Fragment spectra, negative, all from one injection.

{"Spectrum": "F1", "PrecursorMz": 263.1401, "ChargeState": "1-", "Energy": 27.5, "Mz": [91.0553, 115.0878, 147.0453, 164.0716, 219.1510, 247.1091, 248.1171, 263.1400], "rel_int": [4, 79, 22, 14, 5, 3, 3, 100], "label": ["C7H7- (piece *Cc1ccccc1)", "C5H11N2O- (piece *NC(=O)C(N)C(C)C)", "C9H7O2- (piece *C(Cc1ccccc1)C(=O)O)", "C9H10NO2- (piece *NC(Cc1ccccc1)C(=O)O)", "C13H19N2O-", "", "", "precursor"]}
Assignment: [M-H]- of Valylphenylalanine (C14H20N2O3); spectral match. CC(C)C(N)C(=O)NC(Cc1ccccc1)C(=O)O. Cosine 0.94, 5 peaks.

{"Spectrum": "F2", "PrecursorMz": 263.1499, "ChargeState": "1-", "Energy": 27.5, "Mz": [55.0188, 57.0345, 59.0138, 71.0138, 72.9931, 73.0295, 83.0139, 85.0295, 99.0089, 101.0245, 113.0245, 159.0298, 161.0454, 263.1501], "rel_int": [16, 7, 70, 81, 7, 39, 23, 53, 18, 100, 39, 7, 19, 18], "label": ["C3H3O-", "C3H5O-", "C2H3O2-", "C3H3O2-", "C2HO3-", "C3H5O2-", "C4H3O2-", "C4H5O2-", "C4H3O3-", "C4H5O3-", "C5H5O3-", "", "C6H9O5-", "precursor"]}
Assignment: C12H23O6-; most likely C12H24O6 as [M-H]-. No structure assigned. Estimated probability 0.98.

{"Spectrum": "F3", "PrecursorMz": 263.1651, "ChargeState": "1-", "Energy": 27.5, "Mz": [59.0139, 69.0346, 71.0136, 97.0659, 99.0813, 119.0866, 121.1016, 125.0608, 137.0972, 143.0714, 165.1282, 219.1741, 235.1692, 263.1652], "rel_int": [11, 11, 5, 21, 4, 4, 4, 15, 60, 100, 5, 4, 5, 44], "label": ["C2H3O2-", "C4H5O-", "C3H3O2-", "C6H9O-", "", "", "", "C7H9O2-", "C9H13O-", "C7H11O3-", "C11H17O-", "", "", "precursor"]}
Assignment: C16H23O3-; most likely C16H24O3 as [M-H]-. No structure assigned. Estimated probability 0.97.
Candidates for C16H24O3 [M-H]-, with the chance of each: CCC=CCC=CC=COC=CCCCCC(=O)O (in silico) (13%) | not listed (87%)

{"Spectrum": "F4", "PrecursorMz": 263.1652, "ChargeState": "1-", "Energy": 27.5, "Mz": [59.0138, 148.0896, 149.0968, 151.1128, 163.1128, 165.1284, 166.1317, 189.1285, 191.1441, 219.1753, 245.1544, 263.1650], "rel_int": [24, 3, 2, 2, 6, 37, 2, 3, 13, 13, 5, 100], "label": ["C2H3O2-", "", "C10H13O-", "C10H15O-", "C11H15O-", "C11H17O-", "", "C13H17O-", "C13H19O-", "C15H23O-", "", "precursor"]}
Assignment: C16H23O3-; most likely C16H24O3 as [M-H]-. No structure assigned. Estimated probability 0.98.
Candidates for C16H24O3 [M-H]-, with the chance of each: dinor-OPDA, CCC=CCC1C(=O)C=CC1CCCCCC(=O)O (32%) | 7-(2-butyl-5-oxocyclopent-3-en-1-ylidene)heptanoic acid, CCCCC1C=CC(=O)C1=CCCCCCC(=O)O (17%) | not listed (51%)

{"Spectrum": "F5", "PrecursorMz": 264.0877, "ChargeState": "1-", "Energy": 27.5, "Mz": [175.0274, 176.0353, 200.0717, 246.0770, 247.0800, 264.0876], "rel_int": [23, 42, 11, 100, 5, 10], "label": ["C9H5NO3-•", "C9H6NO3-", "C12H10NO2-", "C13H12NO4-", "", "precursor"]}
Assignment: C13H14NO5-; most likely C13H15NO5 as [M-H]-. No structure assigned. Estimated probability 0.94.

{"Spectrum": "F6", "PrecursorMz": 265.0386, "ChargeState": "1-", "Energy": 27.5, "Mz": [101.0066, 120.9966, 144.9967], "rel_int": [5, 100, 4], "label": ["C4H5OS-", "C3H5O3S-", ""]}
Assignment: C9H13O7S-; most likely C9H14O7S as [M-H]-. No structure assigned. Estimated probability 0.96.
Candidates for C9H14O7S [M-H]-, with the chance of each: COC(=O)CC(SCC(O)C(=O)O)C(=O)OC (in silico) (15%) | not listed (85%)

{"Spectrum": "F7", "PrecursorMz": 265.0387, "ChargeState": "1-", "Energy": 27.5, "Mz": [101.0066, 120.9966, 144.9966], "rel_int": [5, 100, 4], "label": ["C4H5OS-", "C3H5O3S-", ""]}
Assignment: C9H13O7S-; most likely C9H14O7S as [M-H]-. No structure assigned. Estimated probability 0.96.
Candidates for C9H14O7S [M-H]-, with the chance of each: COC(=O)CC(SCC(O)C(=O)O)C(=O)OC (in silico) (15%) | not listed (85%)

{"Spectrum": "F8", "PrecursorMz": 265.1444, "ChargeState": "1-", "Energy": 27.5, "Mz": [57.0344, 65.0395, 71.0137, 81.0345, 83.0503, 93.0348, 109.0295, 111.0452, 139.1125, 193.1596, 221.1183, 237.1495, 247.1340, 265.1444], "rel_int": [9, 8, 8, 22, 33, 15, 8, 59, 7, 18, 21, 85, 20, 100], "label": ["C3H5O-", "C5H5-", "C3H3O2-", "C5H5O-", "C5H7O-", "C6H5O-", "C6H5O2-", "C6H7O2-", "C9H15O-", "C13H21O-", "C13H17O3-", "C14H21O3-", "C15H19O3-", "precursor"]}
Assignment: The ion is C15H21O4-. Estimated probability 1.00.

{"Spectrum": "F9", "PrecursorMz": 265.1445, "ChargeState": "1-", "Energy": 27.5, "Mz": [57.0345, 79.0554, 83.0502, 97.0658, 119.0865, 121.0660, 137.0972, 163.1128, 169.1020, 181.1233, 185.1334, 203.1439, 233.0819, 265.1443], "rel_int": [19, 4, 5, 2, 2, 2, 3, 2, 6, 2, 10, 8, 2, 100], "label": ["C3H5O-", "C6H7-", "C5H7O-", "C6H9O-", "C9H11-", "C8H9O-", "C9H13O-", "C11H15O-", "C13H13-", "C11H17O2-", "C14H17-", "C14H19O-", "", "precursor"]}
Assignment: The ion is C15H21O4-. Estimated probability 1.00.

{"Spectrum": "F10", "PrecursorMz": 265.1807, "ChargeState": "1-", "Energy": 27.5, "Mz": [57.0345, 59.0138, 95.0502, 96.9601, 97.0658, 113.0972, 121.1022, 139.0763, 149.0971, 157.0870, 169.0869, 221.1914, 247.1702, 265.1805], "rel_int": [2, 2, 5, 8, 22, 3, 1, 1, 8, 5, 2, 2, 4, 100], "label": ["C3H5O-", "C2H3O2-", "C6H7O-", "", "C6H9O-", "C7H13O-", "C9H13-", "C8H11O2-", "C10H13O-", "C8H13O3-", "C9H13O3-", "C15H25O-", "C16H23O2-", "precursor"]}
Assignment: The ion is C16H25O3-. Estimated probability 1.00.

{"Spectrum": "F11", "PrecursorMz": 265.1808, "ChargeState": "1-", "Energy": 27.5, "Mz": [57.0345, 59.0137, 95.0501, 96.9601, 97.0659, 113.0973, 139.0763, 149.0970, 155.1077, 157.0869, 167.1075, 169.0874, 247.1700, 265.1806], "rel_int": [4, 2, 4, 2, 20, 9, 3, 5, 3, 11, 4, 3, 5, 100], "label": ["C3H5O-", "C2H3O2-", "C6H7O-", "", "C6H9O-", "C7H13O-", "C8H11O2-", "C10H13O-", "C9H15O2-", "C8H13O3-", "C10H15O2-", "C9H13O3-", "", "precursor"]}
Assignment: The ion is C16H25O3-. Class: Fatty Acyls. Estimated probability 1.00.

{"Spectrum": "F12", "PrecursorMz": 266.0491, "ChargeState": "1-", "Energy": 27.5, "Mz": [84.0455, 102.9859, 117.0346, 119.0503, 120.0126, 137.0067, 138.0104, 145.0296, 145.9918, 151.0226, 188.0717, 222.0594, 266.0494], "rel_int": [5, 4, 3, 28, 4, 100, 3, 16, 4, 4, 46, 14, 6], "label": ["C4H6NO-", "C3H3O2S-", "", "C8H7O-", "C3H6NO2S-", "C7H5OS-", "", "C9H5O2-", "C4H4NO3S-", "C8H7OS-", "C11H10NO2-", "C11H12NO2S-", "precursor"]}
Assignment: C12H12NO4S-; most likely C12H13NO4S as [M-H]-. No structure assigned. Estimated probability 0.77.

{"Spectrum": "F13", "PrecursorMz": 267.0734, "ChargeState": "1-", "Energy": 27.5, "Mz": [108.0204, 151.0261, 177.0417, 267.0732], "rel_int": [11, 100, 4, 30], "label": ["C4H2N3O-", "C5H3N4O2-", "", "precursor"]}
Assignment: C10H11N4O5-; most likely C10H12N4O5 as [M-H]-. No structure assigned. Estimated probability 1.00.
Candidates for C10H12N4O5 [M-H]-, with the chance of each: O=c1[nH]c(=O)c2ncn(C3CC(O)C(CO)O3)c2[nH]1 (14%) | xanthosine, O=c1nc(O)c2c(ncn2C2CC(O)C(CO)O2)[nH]1 (11%) | O=c1[nH]c2ncn(C3CC(O)C(CO)O3)c(=O)c2[nH]1 (4%) | not listed (71%)

{"Spectrum": "F14", "PrecursorMz": 267.0872, "ChargeState": "1-", "Energy": 27.5, "Mz": [87.0088, 146.0374, 161.0609, 164.0480, 179.0714, 180.0746, 267.0882], "rel_int": [69, 67, 21, 45, 100, 4, 6], "label": ["C3H3O3-", "C9H6O2-•", "C10H9O2-", "C9H8O3-•", "C10H11O3-", "", "precursor"]}
Assignment: C13H15O6-; most likely C13H16O6 as [M-H]-. No structure assigned. Estimated probability 0.99.
Candidates for C13H16O6 [M-H]-, with the chance of each: COc1cc(C=CCO)ccc1OC(CO)C(=O)O (in silico) (14%) | not listed (86%)

{"Spectrum": "F15", "PrecursorMz": 267.1235, "ChargeState": "1-", "Energy": 27.5, "Mz": [57.0344, 59.0138, 207.1023, 223.1337, 236.0955, 267.1238], "rel_int": [4, 100, 4, 40, 4, 6], "label": ["", "C2H3O2-", "C12H15O3-", "C13H19O3-", "", "precursor"]}
Assignment: C14H19O5-; most likely C14H20O5 as [M-H]-. No structure assigned. Estimated probability 0.98.

{"Spectrum": "F16", "PrecursorMz": 269.1392, "ChargeState": "1-", "Energy": 27.5, "Mz": [59.0138, 99.0451, 165.1284, 207.1388, 209.1182, 225.1498, 251.1289, 269.1393], "rel_int": [100, 4, 7, 18, 21, 8, 8, 67], "label": ["C2H3O2-", "C5H7O2-", "C11H17O-", "C13H19O2-", "C12H17O3-", "C13H21O3-", "C14H19O4-", "precursor"]}
Assignment: The ion is C14H21O5-. Estimated probability 1.00.

{"Spectrum": "F17", "PrecursorMz": 269.1392, "ChargeState": "1-", "Energy": 27.5, "Mz": [57.0345, 59.0138, 83.0501, 87.0087, 165.1284, 181.1234, 207.1388, 209.1181, 225.1495, 251.1283, 269.1391], "rel_int": [8, 92, 4, 7, 26, 5, 20, 43, 16, 7, 100], "label": ["C3H5O-", "C2H3O2-", "C5H7O-", "C3H3O3-", "C11H17O-", "C11H17O2-", "C13H19O2-", "C12H17O3-", "C13H21O3-", "", "precursor"]}
Assignment: The ion is C14H21O5-. Estimated probability 1.00.

{"Spectrum": "F18", "PrecursorMz": 269.2120, "ChargeState": "1-", "Energy": 27.5, "Mz": [57.0344, 97.0659, 99.0816, 113.0973, 123.0815, 125.0607, 125.0974, 143.0713, 153.1283, 187.0976, 223.2059, 251.2016, 267.1966, 269.2120], "rel_int": [1, 2, 4, 2, 1, 1, 1, 4, 1, 1, 1, 1, 1, 100], "label": ["C3H5O-", "C6H9O-", "C6H11O-", "C7H13O-", "C8H11O-", "C7H9O2-", "C8H13O-", "C7H11O3-", "C10H17O-", "", "", "C16H27O2-", "", "precursor"]}
Assignment: The ion is C16H29O3-. Estimated probability 1.00.

{"Spectrum": "F19", "PrecursorMz": 269.2486, "ChargeState": "1-", "Energy": 27.5, "Mz": [58.0059, 59.0139, 69.0344, 71.0139, 73.0295, 81.9758, 83.0500, 218.7532, 237.2234, 237.7343, 239.2381, 240.2421, 267.2332, 269.2484], "rel_int": [1, 1, 1, 7, 9, 1, 1, 1, 1, 1, 6, 1, 7, 100], "label": ["", "C2H3O2-", "C4H5O-", "C3H3O2-", "C3H5O2-", "", "C5H7O-", "", "C16H29O-", "", "C16H31O-", "", "", "precursor"]}
Assignment: C17H33O2-; most likely C17H34O2 as [M-H]-. No structure assigned. Estimated probability 0.97.
Candidates for C17H34O2 [M-H]-, with the chance of each: 1-hydroxyheptadecan-2-one, CCCCCCCCCCCCCCCC(=O)CO (18%) | 3-hydroxyheptadecan-2-one, CCCCCCCCCCCCCCC(O)C(C)=O (3%) | not listed (79%)

{"Spectrum": "F20", "PrecursorMz": 269.2486, "ChargeState": "1-", "Energy": 27.5, "Mz": [58.0056, 59.0137, 69.0343, 71.0138, 72.9931, 73.0295, 84.0216, 99.0814, 127.0901, 166.8152, 225.2224, 239.2376, 267.2328, 269.2483], "rel_int": [1, 1, 1, 8, 1, 9, 1, 1, 1, 1, 1, 9, 8, 100], "label": ["", "C2H3O2-", "C4H5O-", "C3H3O2-", "", "C3H5O2-", "", "C6H11O-", "", "", "C15H29O-", "", "", "precursor"]}
Assignment: C17H33O2-; most likely C17H34O2 as [M-H]-. No structure assigned. Estimated probability 0.98.
Candidates for C17H34O2 [M-H]-, with the chance of each: 1-hydroxyheptadecan-2-one, CCCCCCCCCCCCCCCC(=O)CO (18%) | 3-hydroxyheptadecan-2-one, CCCCCCCCCCCCCCC(O)C(C)=O (3%) | not listed (79%)

{"Spectrum": "F21", "PrecursorMz": 271.0822, "ChargeState": "1-", "Energy": 27.5, "Mz": [71.0138, 83.0139, 85.0294, 88.0405, 97.0659, 125.0608, 125.0972, 135.0814, 137.0609, 153.0921, 156.1030, 173.0090, 228.1236, 271.0823], "rel_int": [11, 7, 6, 17, 8, 6, 41, 5, 6, 13, 7, 5, 6, 100], "label": ["C3H3O2-", "C4H3O2-", "C4H5O2-", "", "C6H9O-", "C7H9O2-", "C8H13O-", "C9H11O-", "C8H9O2-", "C9H13O2-", "", "C6H5O6-", "", "precursor"]}
Assignment: C12H15O7-; most likely C12H16O7 as [M-H]-. No structure assigned. Estimated probability 0.96.

{"Spectrum": "F22", "PrecursorMz": 271.1188, "ChargeState": "1-", "Energy": 27.5, "Mz": [57.0346, 59.0138, 71.0140, 71.0502, 85.0295, 97.0658, 111.0815, 113.0609, 115.0401, 125.0973, 165.1282, 209.1186, 227.1288, 271.1187], "rel_int": [5, 18, 5, 8, 8, 7, 14, 5, 21, 12, 5, 10, 100, 32], "label": ["C3H5O-", "C2H3O2-", "C3H3O2-", "C4H7O-", "C4H5O2-", "C6H9O-", "C7H11O-", "C6H9O2-", "C5H7O3-", "C8H13O-", "C11H17O-", "C12H17O3-", "C12H19O4-", "precursor"]}
Assignment: C13H19O6-; most likely C13H20O6 as [M-H]-. No structure assigned. Estimated probability 0.95.

{"Spectrum": "F23", "PrecursorMz": 271.1550, "ChargeState": "1-", "Energy": 27.5, "Mz": [59.0138, 71.0138, 71.0502, 73.0295, 83.0502, 97.0295, 97.0657, 101.0608, 115.0403, 127.0764, 145.0506, 235.1340, 253.1446, 271.1548], "rel_int": [20, 23, 10, 18, 7, 8, 5, 15, 6, 5, 30, 5, 17, 100], "label": ["C2H3O2-", "C3H3O2-", "C4H7O-", "C3H5O2-", "C5H7O-", "C5H5O2-", "C6H9O-", "C5H9O2-", "C5H7O3-", "C7H11O2-", "C6H9O4-", "C14H19O3-", "C14H21O4-", "precursor"]}
Assignment: C14H23O5-; most likely C14H24O5 as [M-H]-. No structure assigned. Estimated probability 0.96.

{"Spectrum": "F24", "PrecursorMz": 271.2278, "ChargeState": "1-", "Energy": 27.5, "Mz": [225.2222, 253.2161, 269.2117, 271.2278], "rel_int": [5, 1, 1, 100], "label": ["C15H29O-", "", "", "precursor"]}
Assignment: The ion is C16H31O3-. Class: Fatty Acyls. Estimated probability 1.00.

{"Spectrum": "F25", "PrecursorMz": 271.2279, "ChargeState": "1-", "Energy": 27.5, "Mz": [223.2067, 225.2223, 226.2258, 271.2278], "rel_int": [5, 67, 4, 100], "label": ["C15H27O-", "C15H29O-", "", "precursor"]}
Assignment: The ion is C16H31O3-. Class: Fatty Acyls. Estimated probability 1.00.

{"Spectrum": "F26", "PrecursorMz": 272.1138, "ChargeState": "1-", "Energy": 27.5, "Mz": [71.0138, 88.0404, 96.9930, 112.0767, 114.0195, 115.0038, 132.0304, 135.0450, 156.1029, 157.0870, 228.1239, 254.1033, 272.1135], "rel_int": [14, 100, 4, 6, 4, 26, 9, 4, 31, 21, 31, 5, 94], "label": ["C3H3O2-", "C3H6NO2-", "C4HO3-", "C6H10NO-", "", "C4H3O4-", "C4H6NO4-", "", "C8H14NO2-", "C8H13O3-", "C11H18NO4-", "C12H16NO5-", "precursor"]}
Assignment: The ion is C12H18NO6-. Class: Carboxylic acids and derivatives. Estimated probability 1.00.

{"Spectrum": "F27", "PrecursorMz": 272.1138, "ChargeState": "1-", "Energy": 27.5, "Mz": [71.0138, 88.0404, 96.9930, 112.0767, 114.0195, 115.0038, 132.0304, 135.0450, 156.1029, 157.0870, 228.1239, 254.1033, 272.1135], "rel_int": [14, 100, 4, 6, 4, 26, 9, 4, 31, 21, 31, 5, 94], "label": ["C3H3O2-", "C3H6NO2-", "C4HO3-", "C6H10NO-", "", "C4H3O4-", "C4H6NO4-", "", "C8H14NO2-", "C8H13O3-", "C11H18NO4-", "C12H16NO5-", "precursor"]}
Assignment: The ion is C12H18NO6-. Class: Carboxylic acids and derivatives. Estimated probability 1.00.

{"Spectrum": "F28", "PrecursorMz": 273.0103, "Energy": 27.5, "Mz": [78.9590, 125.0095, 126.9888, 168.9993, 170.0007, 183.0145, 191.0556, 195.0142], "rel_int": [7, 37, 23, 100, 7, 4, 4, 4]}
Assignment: Not annotated.

{"Spectrum": "F29", "PrecursorMz": 273.1344, "ChargeState": "1-", "Energy": 27.5, "Mz": [59.0137, 71.0138, 83.0138, 169.1234, 170.1264, 171.1028, 197.1184, 211.1334, 229.1431, 237.1122, 241.1081, 242.1118, 255.1231, 273.1339], "rel_int": [4, 3, 9, 100, 4, 18, 20, 4, 4, 10, 78, 5, 5, 16], "label": ["C2H3O2-", "", "C4H3O2-", "C10H17O2-", "", "C9H15O3-", "C11H17O3-", "", "", "", "C12H17O5-", "", "", "precursor"]}
Assignment: C13H21O6-; most likely C13H22O6 as [M-H]-. No structure assigned. Estimated probability 0.95.

{"Spectrum": "F30", "PrecursorMz": 273.1455, "ChargeState": "1-", "Energy": 27.5, "Mz": [73.0407, 98.0248, 114.0561, 130.0874, 131.0826, 132.0862, 143.1190, 185.1294, 187.1090, 214.0512, 229.1193, 230.1223], "rel_int": [4, 10, 5, 100, 6, 4, 92, 8, 3, 3, 95, 4], "label": ["C2H5N2O-", "C4H4NO2-", "C5H8NO2-", "C6H12NO2-", "C5H11N2O2-", "", "C7H15N2O-", "C9H17N2O2-", "", "", "C10H17N2O4-", ""]}
Assignment: C12H21N2O5-; most likely C12H22N2O5 as [M-H]-. No structure assigned. Estimated probability 0.98.
Candidates for C12H22N2O5 [M-H]-, with the chance of each: CCC(C)C(NC(=O)C(NC(C)=O)C(C)O)C(=O)O (in silico) (7%) | CC(=O)NC(C(=O)NC(CC(C)C)C(=O)O)C(C)O (in silico) (3%) | not listed (90%)

{"Spectrum": "F31", "PrecursorMz": 273.1707, "ChargeState": "1-", "Energy": 27.5, "Mz": [59.0138, 83.0503, 97.0660, 99.0817, 111.0816, 113.0609, 113.0973, 127.0766, 129.0923, 143.0715, 155.0714, 175.1489, 193.1597, 273.1707], "rel_int": [10, 5, 7, 13, 60, 10, 6, 13, 28, 5, 27, 8, 9, 100], "label": ["C2H3O2-", "C5H7O-", "C6H9O-", "C6H11O-", "C7H11O-", "C6H9O2-", "C7H13O-", "C7H11O2-", "C7H13O2-", "C7H11O3-", "C8H11O3-", "C13H19-", "C13H21O-", "precursor"]}
Assignment: The ion is C14H25O5-. Estimated probability 1.00.

{"Spectrum": "F32", "PrecursorMz": 273.1707, "ChargeState": "1-", "Energy": 27.5, "Mz": [59.0138, 71.0138, 71.0502, 73.0295, 83.0503, 101.0609, 115.0402, 127.1129, 129.0558, 139.1129, 145.0507, 155.1079, 255.1600, 273.1707], "rel_int": [23, 16, 6, 15, 5, 10, 24, 8, 8, 9, 16, 5, 6, 100], "label": ["C2H3O2-", "C3H3O2-", "C4H7O-", "C3H5O2-", "C5H7O-", "C5H9O2-", "C5H7O3-", "C8H15O-", "C6H9O3-", "C9H15O-", "C6H9O4-", "C9H15O2-", "C14H23O4-", "precursor"]}
Assignment: The ion is C14H25O5-. Estimated probability 1.00.

{"Spectrum": "F33", "PrecursorMz": 275.0787, "ChargeState": "1-", "Energy": 27.5, "Mz": [119.0502, 123.0074, 146.0247, 162.0559, 176.0339, 189.0674, 204.0791, 217.0364, 231.0525, 232.0579, 232.0737, 243.0520, 260.0546, 275.0785], "rel_int": [4, 2, 2, 4, 2, 2, 3, 3, 4, 2, 3, 4, 3, 100], "label": ["C8H7O-", "C4HN3O2-•", "", "C9H8NO2-", "C7H4N4O2-•", "C10H9N2O2-", "C10H10N3O2-", "", "C10H7N4O3-", "", "C11H10N3O3-", "", "", "precursor"]}
Assignment: The ion is C12H11N4O4-. Estimated probability 1.00.

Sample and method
Organism listed for the study: Lycium chinense
Mass spectrometer: Q Exactive
Study: Reference metabolome of Lycium chinense, several tissues, redundant spectra removed
